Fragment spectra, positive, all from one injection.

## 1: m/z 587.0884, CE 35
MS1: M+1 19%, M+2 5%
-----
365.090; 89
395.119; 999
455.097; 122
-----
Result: Level 4: C24H27O13S2+. Retention 1238 s.
Peak assignments: m/z 365.090 C14H21O9S+ | m/z 455.097 C23H19O10+ (loss of CH8O3S2)

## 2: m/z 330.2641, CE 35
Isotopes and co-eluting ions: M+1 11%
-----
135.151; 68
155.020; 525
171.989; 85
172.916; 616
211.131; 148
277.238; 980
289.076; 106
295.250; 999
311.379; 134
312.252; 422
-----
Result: The ion is C18H36NO4+. Retention 4735 s.
Peak assignments: m/z 277.238 C15H33O4+ (loss of C3H3N) | m/z 312.252 C18H34NO3+ (loss of H2O)

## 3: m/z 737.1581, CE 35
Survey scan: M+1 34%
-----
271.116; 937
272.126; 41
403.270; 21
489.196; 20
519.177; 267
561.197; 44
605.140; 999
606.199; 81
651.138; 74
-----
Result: Formula C23H37N4O19PS ([M+H]+), rings plus double bonds: 8. No structure assigned. Retention 2985 s.
Peak assignments: m/z 272.126 C9H23NO6P+

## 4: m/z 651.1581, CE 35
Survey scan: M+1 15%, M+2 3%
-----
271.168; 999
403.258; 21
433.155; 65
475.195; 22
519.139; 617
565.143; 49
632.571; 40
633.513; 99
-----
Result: Formula C26H34O17S ([M+H]+), rings plus double bonds: 10. No structure assigned. Retention 5650 s.
Peak assignments: m/z 271.168 C18H23O2+ | m/z 433.155 C15H29O14+ | m/z 519.139 C18H31O15S+ (loss of C8H4O2)

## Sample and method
Listed for the study as a whole: Petroselinum crispum, blank sample
Instrument: LTQ-FT (Thermo Fisher Scientific)
Run details: tissue: root; organism: Petroselinum crispum; treatment: cultivation shelf grown
Data set: LC-MS analysis of parsley
